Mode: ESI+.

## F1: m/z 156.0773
81.045 (11, C4H5N2+ (piece *Cc1c[nH]cn1)), 82.053 (21), 83.061 (51, C4H7N2+ (piece *Cc1c[nH]cn1)), 93.045 (38, C5H5N2+ (loss of CH5NO2)), 95.060 (8, C5H7N2+ (loss of CH3NO2)), 110.071 (100, C5H8N3+ histidine immonium), 111.074 (7)
Annotation: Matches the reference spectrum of histidine. Formula C6H9N3O2, ion [M+H]+, structure NC(Cc1c[nH]cn1)C(=O)O. Class: Organic acids and derivatives / Carboxylic acids and derivatives. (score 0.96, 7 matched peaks). tR 0.2 min.

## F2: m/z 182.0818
91.054 (100, C7H7+ (loss of C2H5NO3)), 92.058 (9), 95.050 (47, C6H7O+ (loss of C3H5NO2)), 105.045 (14), 107.049 (23, C7H7O+ (loss of C2H5NO2)), 115.054 (23), 117.070 (32), 118.069 (9), 119.049 (60, C8H7O+ (loss of CH5NO2)), 123.044 (55, C7H7O2+ (loss of C2H5NO)), 136.076 (62, C8H10NO+ (loss of CH2O2)), 145.065 (21), 147.044 (7, C9H7O2+ (loss of H2O + NH3)), 163.077 (7)
Annotation: [M+H]+ of C9H11NO3. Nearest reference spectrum Tyrosine, NC(Cc1ccc(O)cc1)C(=O)O; the fit is partial, so an isomer is as likely. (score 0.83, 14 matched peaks). tR 0.4 min.

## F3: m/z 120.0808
77.039 (33, C6H5+ (loss of C2H5N)), 91.054 (50, C7H7+ (loss of CH3N)), 92.057 (4), 93.075 (8), 95.050 (34), 102.046 (8), 103.054 (100, C8H7+ (loss of NH3)), 104.058 (17), 105.044 (83), 106.047 (8), 118.063 (17), 120.081 (22, C8H10N+ precursor)
Annotation: Ion formula C8H10N+; adduct and structure open. Possibly formed in the source. tR 0.7 min.

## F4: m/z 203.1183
131.073 (12, C9H9N+•), 146.060 (8, C9H8NO+ (loss of C3H7N)), 146.094 (9), 154.066 (9), 156.138 (19), 158.096 (10, C11H12N+ (loss of CH3NO)), 159.068 (88, C10H9NO+•), 160.075 (22, C10H10NO+ (loss of C2H5N)), 170.061 (9), 171.067 (36, C11H9NO+•), 174.092 (100, C11H12NO+ (loss of CH3N)), 175.093 (11), 184.075 (9), 186.092 (59, C12H12NO+ (loss of NH3))
Annotation: Ion formula C12H15N2O+; adduct and structure open. tR 0.7 min.

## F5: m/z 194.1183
105.045 (6), 107.049 (66, C7H7O+ (loss of C4H9NO)), 135.044 (100, C8H7O2+ (loss of C3H9N)), 136.048 (11), 194.118 (7, C11H16NO2+ precursor)
Annotation: Ion formula C11H16NO2+; adduct and structure open. tR 2.7 min.
Ranked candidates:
- (4-carboxyphenyl)methyl-trimethylazanium, C[N+](C)(C)Cc1ccc(C(=O)O)cc1 as [M]+ 14%
- 2-phenyl-2-(trimethylazaniumyl)acetate, C[N+](C)(C)C(C(=O)[O-])c1ccccc1 as [M+H]+ 3%
- C[N+](C)(C)CC(=O)c1ccc(O)cc1 as [M]+ (in silico) 3%
- not listed 80%

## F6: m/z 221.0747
115.055 (8, C9H7+), 148.023 (11), 149.062 (4), 164.018 (19), 171.067 (6), 176.055 (5), 178.034 (5), 186.038 (10, C11H8NS+ (loss of H2O + NH3)), 189.025 (36, C10H7NOS+•), 192.045 (11), 204.048 (100, C11H10NOS+ (loss of NH3)), 205.051 (15), 206.045 (5), 221.076 (11, C11H13N2OS+ precursor)
Annotation: Ion C11H13N2OS+, likely [M+H]+ of C11H12N2OS; structure open. tR 2.9 min.

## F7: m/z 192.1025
105.068 (5), 106.064 (6, C7H8N+ (loss of C4H6O2)), 107.050 (9, C7H7O+ (loss of C4H7NO)), 107.074 (14, C7H9N+•), 108.080 (13, C7H10N+ (loss of C4H4O2)), 115.056 (3), 118.042 (3), 134.060 (25, C8H8NO+ (loss of C3H6O)), 135.041 (9), 149.084 (22, C9H11NO+•), 150.092 (45, C9H12NO+ (loss of C2H2O)), 151.093 (4), 181.072 (3), 192.102 (100, C11H14NO2+ precursor)
Annotation: Ion formula C11H14NO2+; adduct and structure open. Class: Pyridines and derivatives. tR 3.2 min.

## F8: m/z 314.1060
105.070 (26, C8H9+), 115.054 (7, C9H7+), 133.064 (54, C9H9O+), 134.068 (5), 143.059 (7), 161.060 (100, C10H9O2+), 162.063 (9), 193.087 (20, C11H13O3+), 201.065 (14), 229.062 (6), 256.072 (8)
Annotation: Ion formula C14H20NO5S+; adduct and structure open. tR 3.3 min.

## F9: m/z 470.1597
103.054 (11, C8H7+), 131.049 (100, C9H7O+), 132.053 (11), 162.022 (12, C5H8NO3S+), 163.076 (23, C10H11O2+), 179.049 (17), 233.059 (7), 308.092 (9)
Annotation: Ion C20H28N3O8S+, likely [M+H]+ of C20H27N3O8S; structure open. Class: Carboxylic acids and derivatives. tR 3.6 min.
Ranked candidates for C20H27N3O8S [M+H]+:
- COc1cc(C=CCSCC(NC(=O)CCC(N)C(=O)O)C(=O)NCC(=O)O)ccc1O 23%
- COc1cc(C=CCNC(CCC(=O)NC(CS)C(=O)NCC(=O)O)C(=O)O)ccc1O (in silico) 5%
- not listed 72%

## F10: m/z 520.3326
87.045 (10, C4H7O2+), 89.060 (76, C4H9O2+), 133.086 (100, C6H13O3+), 134.090 (7), 148.039 (15), 167.070 (6), 177.112 (39, C8H17O4+), 178.118 (5), 191.071 (8), 221.139 (8, C10H21O5+), 265.167 (5), 353.207 (5), 503.311 (19), 504.319 (11)
Annotation: C22H46O12, [M+NH4]+: undecaethylene glycol or an isomer (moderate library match). OCCOCCOCCOCCOCCOCCOCCOCCOCCOCCOCCO. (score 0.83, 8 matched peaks). tR 3.6 min.

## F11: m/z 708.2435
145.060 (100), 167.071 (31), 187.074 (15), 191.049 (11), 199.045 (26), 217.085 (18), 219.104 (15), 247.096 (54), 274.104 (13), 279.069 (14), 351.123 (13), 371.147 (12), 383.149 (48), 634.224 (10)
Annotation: Unknown. tR 3.6 min.

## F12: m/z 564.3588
87.043 (8), 89.059 (52, C4H9O2+), 133.086 (100, C6H13O3+), 177.113 (47, C8H17O4+), 547.331 (16, C24H51O13+ (loss of NH3))
Annotation: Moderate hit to dodecaethylene glycol, OCCOCCOCCOCCOCCOCCOCCOCCOCCOCCOCCOCCO; C24H50O13 as [M+NH4]+. The formula is firmer than the structure. Compound class: Organic oxygen compounds / Organooxygen compounds. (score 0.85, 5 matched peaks). tR 3.7 min.

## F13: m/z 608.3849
89.059 (69, C4H9O2+), 133.086 (100, C6H13O3+), 134.089 (7), 177.113 (51, C8H17O4+), 178.115 (6), 221.141 (10, C13H19NO2+•), 591.356 (23), 592.361 (8), 608.389 (11, C26H58NO14+ precursor)
Annotation: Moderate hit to HO-PEG13-OH, OCCOCCOCCOCCOCCOCCOCCOCCOCCOCCOCCOCCOCCO; C26H54O14 as [M+NH4]+. The formula is firmer than the structure. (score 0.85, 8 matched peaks). tR 3.8 min.

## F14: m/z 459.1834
141.019 (3, C6H5O4+), 159.100 (8), 160.106 (3), 161.107 (3), 233.070 (4), 283.151 (13, C13H24NaO5+), 284.159 (4), 325.169 (5), 329.122 (6), 335.134 (4, C14H23O9+), 357.070 (3), 357.117 (37), 358.119 (10), 459.184 (100, C19H32NaO11+ precursor)
Annotation: Ion C19H32NaO11+, likely [M+Na]+ of C19H32O11; structure open. tR 4.8 min.

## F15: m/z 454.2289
85.065 (12, C5H9O+), 103.076 (5, C5H11O2+), 113.022 (5), 141.018 (9, C6H5O4+), 159.102 (100, C8H15O3+), 160.107 (13), 243.162 (26, C16H21NO+•), 244.162 (4), 357.116 (5)
Annotation: Ion formula C19H36NO11+; adduct and structure open. tR 4.8 min.

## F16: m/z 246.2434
70.067 (2), 85.103 (2), 88.075 (13), 102.093 (6), 106.086 (16), 184.208 (2), 202.215 (5, C12H28NO+ (loss of C2H4O)), 228.232 (18, C14H30NO+ (loss of H2O)), 229.236 (4), 246.243 (100, C14H32NO2+ precursor)
Annotation: Ion formula C14H32NO2+; adduct and structure open. Class: Fatty Acyls. tR 4.8 min.

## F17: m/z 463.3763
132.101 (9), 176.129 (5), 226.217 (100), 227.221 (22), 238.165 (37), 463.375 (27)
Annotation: Unknown. tR 5.5 min.

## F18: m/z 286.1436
115.053 (24), 116.058 (5), 135.044 (39, C8H7O2+), 143.049 (31, C10H7O+), 171.045 (18, C11H7O2+), 173.060 (10, C11H9O2+ (piece *C=CC=Cc1ccc2c(c1)OCO2)), 201.055 (100, C12H9O3+ (piece *C(=O)C=CC=Cc1ccc2c(c1)OCO2)), 202.058 (14), 286.145 (22, C17H20NO3+ precursor)
Annotation: Level 2: Piperine | C17H19NO3 | [M+H]+ | O=C(C=CC=Cc1ccc2c(c1)OCO2)N1CCCCC1. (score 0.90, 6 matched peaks). tR 5.8 min.

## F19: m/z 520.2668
81.069 (6, C6H9+), 107.086 (10, C8H11+), 109.102 (11, C8H13+), 121.100 (11), 135.115 (6), 243.210 (5, C18H27+), 335.257 (100, C21H35O3+), 336.260 (22), 337.259 (6)
Annotation: Ion formula C24H43NO9P+; adduct and structure open. Class: Glycerophospholipids. tR 6.1 min.

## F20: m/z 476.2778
81.071 (7, C6H9+), 93.068 (5), 95.086 (13, C7H11+), 107.085 (6, C8H11+), 109.101 (8, C8H13+), 121.101 (8, C9H13+), 123.116 (6, C9H15+), 135.116 (6, C10H15+), 304.264 (6, C20H34NO+), 335.259 (100, C21H35O3+), 336.262 (23)
Annotation: lysophosphatidylethanolamine; LPE 18:3; C23H42NO7P; [M+H]+. tR 6.2 min.

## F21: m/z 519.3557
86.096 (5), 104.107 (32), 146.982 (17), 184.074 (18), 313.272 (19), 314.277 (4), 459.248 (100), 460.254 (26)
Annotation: Unassigned. tR 6.7 min.

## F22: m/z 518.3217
86.097 (6, C5H12N+), 104.107 (41, C5H14NO+), 146.982 (15, C2H5NaO4P+), 184.074 (12), 313.273 (20, C19H37O3+), 459.249 (100, C21H41NaO7P+ (loss of C3H9N)), 460.255 (27), 461.259 (5), 518.325 (16, C24H50NNaO7P+ precursor)
Annotation: [M+Na]+ of C24H50NO7P. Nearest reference: LPC 16:0; the fit is partial. Belongs to lysophosphatidylcholine. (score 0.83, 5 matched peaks). tR 6.8 min.

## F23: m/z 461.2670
81.070 (7, C6H9+), 93.070 (6, C7H9+), 95.086 (14, C7H11+), 98.984 (10, H4O4P+), 107.086 (6, C8H11+), 109.101 (8, C8H13+), 121.101 (9, C9H13+), 127.016 (13, C2H8O4P+), 135.117 (7, C10H15+), 155.011 (8, C3H8O5P+), 183.042 (5, C5H12O5P+), 201.053 (6, C5H14O6P+), 335.259 (100, C21H35O3+), 336.263 (22)
Annotation: Ion C23H42O7P+, likely [M+H]+ of C23H41O7P; structure open. Class: Glycerophospholipids. tR 6.9 min.
Ranked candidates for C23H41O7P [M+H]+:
- CCC=CCC=CCC=CCCCCCCCC(=O)OCC(O)COP(=O)(O)OCC 44%
- CCC=CCC=CCC=CCCCCCCCC(=O)OC(CO)COP(=O)(O)OCC (in silico) 4%
- not listed 52%

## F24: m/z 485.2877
95.086 (5), 148.998 (11), 155.010 (8, C3H8O5P+), 173.021 (5, C3H10O6P+), 313.275 (100, C19H37O3+), 314.277 (25), 335.257 (4), 483.248 (10)
Annotation: LPG 16:0, C22H45O9P, [M+H]+ (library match). (lysophosphatidylglycerol). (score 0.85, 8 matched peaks). tR 7.0 min.

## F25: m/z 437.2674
83.084 (7), 93.069 (6, C7H9+), 95.085 (6, C7H11+), 97.102 (6, C7H13+), 98.986 (13), 121.100 (6), 123.116 (6, C9H15+), 135.115 (9), 155.013 (5), 210.184 (5), 237.222 (7, C16H29O+), 311.258 (100, C19H35O3+), 312.262 (13), 337.277 (4)
Annotation: Ion C21H42O7P+, likely [M+H]+ of C21H41O7P; structure open. Class: Glycerophospholipids. tR 7.0 min.
Ranked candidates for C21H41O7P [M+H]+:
- CCCCCCC=CCCCCCCCC(=O)OCC(O)COP(=O)(O)OCC (in silico) 19%
- not listed 81%

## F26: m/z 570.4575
87.044 (5, C4H7O2+), 89.059 (52, C4H9O2+), 133.085 (100, C6H13O3+), 134.090 (17), 177.113 (40, C8H17O4+), 195.123 (6, C8H19O5+), 221.137 (11), 239.149 (7, C10H23O6+), 327.201 (7, C14H31O8+), 371.227 (49, C16H35O9+), 372.228 (10), 509.263 (14), 510.270 (6)
Annotation: Ion C29H64NO9+, likely [M+NH4]+ of C29H60O9; structure open. tR 7.8 min.
Ranked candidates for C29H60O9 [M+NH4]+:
- CCCCCCCCCCCC(C)OCCOCCOCCOCCOCCOCCOCCOCCO 26%
- CCCCCCCCCCCCCOCCOCCOCCOCCOCCOCCOCCOCCO 14%
- CCCCCCCCCCC(CC)OCCOCCOCCOCCOCCOCCOCCOCCO (in silico) 4%
- CCCCCCC(CCCCCC)OCCOCCOCCOCCOCCOCCOCCOCCO (in silico) 3%
- not listed 53%

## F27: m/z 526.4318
89.060 (62), 133.086 (100), 134.090 (12), 177.112 (29), 178.116 (14), 239.147 (12), 327.203 (57, C14H31O8+), 328.205 (9), 339.296 (10)
Annotation: Ion C27H60NO8+, likely [M+NH4]+ of C27H56O8; structure open. Class: Organooxygen compounds. tR 7.9 min.
Ranked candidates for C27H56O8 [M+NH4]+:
- CCCCCCCCCCCCCOCCOCCOCCOCCOCCOCCOCCO 19%
- CCCCCCCCCCCC(C)OCCOCCOCCOCCOCCOCCOCCO (in silico) 10%
- not listed 71%

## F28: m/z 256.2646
74.060 (3, C3H8NO+), 88.076 (11, C4H10NO+), 95.086 (2, C7H11+), 100.077 (2, C5H10NO+), 102.092 (8, C5H12NO+), 116.107 (2, C6H14NO+), 130.123 (2, C7H16NO+), 144.141 (3), 256.264 (100, C16H34NO+ precursor)
Annotation: [M+H]+ of C16H33NO. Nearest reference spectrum Palmitamide, CCCCCCCCCCCCCCCC(N)=O; the fit is partial, so an isomer is as likely. Shorthand FA 16:0 amide. Chain, branch and double-bond positions are not determined. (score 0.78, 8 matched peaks). tR 8.0 min.

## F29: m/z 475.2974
174.943 (4), 251.047 (74, C12H12O4P+), 252.049 (13), 278.994 (5), 307.110 (83, C16H20O4P+), 308.114 (18), 363.174 (100, C20H28O4P+), 364.178 (20), 419.233 (5, C24H36O4P+ (loss of C4H8))
Annotation: Ion C28H44O4P+, likely [M+H]+ of C28H43O4P; structure open. Class: Organic phosphoric acids and derivatives. tR 8.2 min.
Ranked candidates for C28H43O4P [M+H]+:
- bis(2,4-ditert-butylphenyl) hydrogen phosphate, CC(C)(C)c1ccc(OP(=O)(O)Oc2ccc(C(C)(C)C)cc2C(C)(C)C)c(C(C)(C)C)c1 30%
- bis(2,6-ditert-butylphenyl) hydrogen phosphate, CC(C)(C)c1cccc(C(C)(C)C)c1OP(=O)(O)Oc1c(C(C)(C)C)cccc1C(C)(C)C 7%
- CC(C)(C)CC(C)(C)c1ccc(OP(=O)(O)Oc2ccc(C(C)(C)CC(C)(C)C)cc2)cc1 4%
- bis(3,5-ditert-butylphenyl) hydrogen phosphate, CC(C)(C)c1cc(OP(=O)(O)Oc2cc(C(C)(C)C)cc(C(C)(C)C)c2)cc(C(C)(C)C)c1 3%
- not listed 56%

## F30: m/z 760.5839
184.074 (100, C5H15NO4P+), 185.076 (8), 283.264 (26, C18H35O2+), 760.588 (9, C42H83NO8P+ precursor)
Annotation: Level 3: PC 34:1 | C42H82NO8P | [M+H]+. tR 8.5 min.

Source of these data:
Source given for the study: food metagenome
Mass spectrometer: maXis
Preparation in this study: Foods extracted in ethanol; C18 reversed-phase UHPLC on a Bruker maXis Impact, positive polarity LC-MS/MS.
Dose: 10x dilution
Method: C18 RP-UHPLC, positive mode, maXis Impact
Extract: ethanol
Material: food
Study: FOOD Project - Plate 1
